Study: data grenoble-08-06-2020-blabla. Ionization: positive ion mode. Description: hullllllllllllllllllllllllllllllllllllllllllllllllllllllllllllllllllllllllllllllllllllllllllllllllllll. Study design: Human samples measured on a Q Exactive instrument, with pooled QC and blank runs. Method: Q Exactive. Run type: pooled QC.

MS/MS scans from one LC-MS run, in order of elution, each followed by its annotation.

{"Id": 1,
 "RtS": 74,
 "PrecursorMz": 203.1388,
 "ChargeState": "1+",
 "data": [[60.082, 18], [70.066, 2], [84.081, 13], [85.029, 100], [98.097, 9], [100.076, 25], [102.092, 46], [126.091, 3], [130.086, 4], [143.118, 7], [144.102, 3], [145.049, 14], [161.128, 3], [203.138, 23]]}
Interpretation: Tentative composition C9H19N2O3+.
Annotated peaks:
203.138: precursor
143.118: C7H15N2O+ (loss of C2H4O2)
102.092: C5H12NO+
100.076: C5H10NO+
98.097: C6H12N+
85.029: C4H5O2+
84.081: C5H10N+
60.082: C3H10N+

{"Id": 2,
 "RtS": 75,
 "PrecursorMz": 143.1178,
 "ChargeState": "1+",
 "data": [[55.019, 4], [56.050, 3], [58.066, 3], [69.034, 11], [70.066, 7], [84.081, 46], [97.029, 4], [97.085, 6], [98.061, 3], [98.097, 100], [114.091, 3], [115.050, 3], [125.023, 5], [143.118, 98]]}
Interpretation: Ion formula C7H15N2O+; adduct and structure open.
Annotated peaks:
143.118: precursor
98.097: C6H12N+ (loss of CH3NO)
84.081: C5H10N+ (loss of C2H5NO)
70.066: C4H8N+ (loss of C3H7NO)
69.034: C4H5O+ (loss of C3H10N2)
Ranked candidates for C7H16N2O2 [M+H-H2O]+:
N-Methyllysine, CNCCCCC(N)C(=O)O: 30%
none of these: 70%

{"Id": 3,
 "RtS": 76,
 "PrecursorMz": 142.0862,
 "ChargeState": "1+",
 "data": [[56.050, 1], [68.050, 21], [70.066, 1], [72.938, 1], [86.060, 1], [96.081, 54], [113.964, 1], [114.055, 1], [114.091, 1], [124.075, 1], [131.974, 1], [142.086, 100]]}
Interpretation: Ion formula C7H12NO2+; adduct and structure open. Likely class: Carboxylic acids and derivatives. Possibly formed in the source.
Annotated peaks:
142.086: precursor
96.081: C6H10N+ (loss of CH2O2)
68.050: C4H6N+ (loss of C3H6O2)

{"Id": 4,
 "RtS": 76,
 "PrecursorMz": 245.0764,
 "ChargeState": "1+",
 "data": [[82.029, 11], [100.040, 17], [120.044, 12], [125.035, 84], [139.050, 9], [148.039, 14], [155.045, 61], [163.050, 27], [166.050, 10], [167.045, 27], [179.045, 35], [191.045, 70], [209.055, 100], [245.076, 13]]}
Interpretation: [M+H]+, C9H12N2O6, c1(O)ncc(C2OC(CO)C(O)C2O)c(O)n1, Pseudouridine [level 2].
Annotated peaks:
245.076: precursor
209.055: C9H9N2O4+ (loss of 2 H2O)
191.045: C9H7N2O3+ (loss of 3 H2O)
179.045: C8H7N2O3+ (loss of CH6O3)
167.045: C7H7N2O3+ (loss of C2H6O3)
166.050: C8H8NO3+ (loss of CH5NO3)
163.050: C8H7N2O2+ (loss of CH6O4)
155.045: C6H7N2O3+ (loss of C3H6O3)
148.039: C8H6NO2+ (loss of CH7NO4)
139.050: C6H7N2O2+
125.035: C5H5N2O2+
120.044: C7H6NO+
100.040: C4H6NO2+
82.029: C4H4NO+

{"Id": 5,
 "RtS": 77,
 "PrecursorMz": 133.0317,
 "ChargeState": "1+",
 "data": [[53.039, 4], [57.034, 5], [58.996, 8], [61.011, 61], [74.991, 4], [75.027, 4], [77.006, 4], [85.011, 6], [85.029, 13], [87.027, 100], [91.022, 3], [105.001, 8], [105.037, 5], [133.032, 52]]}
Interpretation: Likely formula C5H8O2S ([M+H]+, ion C5H9O2S+). Likely class: Lactones.
Annotated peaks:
133.032: precursor
105.037: C4H9OS+ (loss of CO)
105.001: C3H5O2S+ (loss of C2H4)
87.027: C4H7S+ (loss of CH2O2)
85.029: C4H5O2+ (loss of CH4S)
85.011: C4H5S+ (loss of CH4O2)
77.006: C2H5OS+ (loss of C3H4O)
75.027: C3H7S+ (loss of C2H2O2)
74.991: C2H3OS+ (loss of C3H6O)
61.011: C2H5S+ (loss of C3H4O2)
58.996: C2H3S+ (loss of C3H6O2)
57.034: C3H5O+ (loss of C2H4OS)
53.039: C4H5+ (loss of CH4O2S)
Ranked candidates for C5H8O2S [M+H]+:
3-methylsulfanyloxolan-2-one, CSC1CCOC1=O: 42%
none of these: 58%

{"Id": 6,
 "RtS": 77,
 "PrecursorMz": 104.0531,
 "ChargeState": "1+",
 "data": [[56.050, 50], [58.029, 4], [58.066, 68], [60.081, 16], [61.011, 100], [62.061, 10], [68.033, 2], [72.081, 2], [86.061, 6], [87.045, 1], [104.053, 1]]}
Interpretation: Ion formula C4H10NS+; adduct and structure open. Possibly formed in the source.
Annotated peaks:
104.053: precursor
61.011: C2H5S+ (loss of C2H5N)
60.081: C3H10N+ (loss of CS)
58.066: C3H8N+ (loss of CH2S)
56.050: C3H6N+ (loss of CH4S)

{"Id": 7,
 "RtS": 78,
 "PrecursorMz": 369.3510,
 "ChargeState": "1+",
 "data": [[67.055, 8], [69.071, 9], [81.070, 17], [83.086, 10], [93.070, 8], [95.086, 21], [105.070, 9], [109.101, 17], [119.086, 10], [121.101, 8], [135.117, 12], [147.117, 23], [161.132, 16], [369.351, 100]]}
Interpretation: Ion formula C27H45+; adduct and structure open. Likely class: Steroids and steroid derivatives.
Annotated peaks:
369.351: precursor
161.132: C12H17+
147.117: C11H15+
135.117: C10H15+
121.101: C9H13+
119.086: C9H11+
109.101: C8H13+
105.070: C8H9+
95.086: C7H11+
93.070: C7H9+
83.086: C6H11+
81.070: C6H9+
69.071: C5H9+
67.055: C5H7+
Ranked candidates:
Cholestan-3-One, CC(C)CCCC(C)C1CCC2C3CCC4CC(=O)CCC4(C)C3CCC12C as [M+H-H2O]+: 18%
5-beta-cholestan-3-beta,6-beta-diol, CC(C)CCCC(C)C1CCC2C3CC(O)C4CC(O)CCC4(C)C3CCC12C as [M+H-2H2O]+: 7%
5beta-cholestane-3alpha,7alpha-diol, CC(C)CCCC(C)C1CCC2C3C(O)CC4CC(O)CCC4(C)C3CCC12C as [M+H-2H2O]+: 6%
5alpha-Hydroxycholesterol, CC(C)CCCC(C)C1CCC2C3CCC4(O)CC(O)CCC4(C)C3CCC12C as [M+H-2H2O]+: 6%
CC(C)CCCC(C)C1CCC2C3CCC4CC(O)CC(O)C4(C)C3CCC12C as [M+H-2H2O]+: 5%
none of these: 58%

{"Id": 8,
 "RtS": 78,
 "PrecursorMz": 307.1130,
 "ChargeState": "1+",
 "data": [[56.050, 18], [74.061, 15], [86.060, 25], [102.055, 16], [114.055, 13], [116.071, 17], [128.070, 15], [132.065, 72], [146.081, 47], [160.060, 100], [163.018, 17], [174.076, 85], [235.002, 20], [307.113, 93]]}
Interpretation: Likely formula C11H18N2O8 ([M+H]+, ion C11H19N2O8+). Likely class: Carboxylic acids and derivatives.
Annotated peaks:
307.113: precursor
174.076: C7H12NO4+
160.060: C6H10NO4+
146.081: C6H12NO3+
132.065: C5H10NO3+
128.070: C6H10NO2+
116.071: C5H10NO2+
114.055: C5H8NO2+
102.055: C4H8NO2+
86.060: C4H8NO+
74.061: C3H8NO+
56.050: C3H6N+
Ranked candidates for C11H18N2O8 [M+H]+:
CC(C(=O)O)N(CCN(CC(=O)O)CC(=O)O)CC(=O)O: 14%
COC(=O)CN(CCN(CC(=O)O)CC(=O)O)CC(=O)O (in silico): 4%
CC(CN(CC(=O)O)CC(=O)O)N(CC(=O)O)CC(=O)O: 3%
none of these: 79%
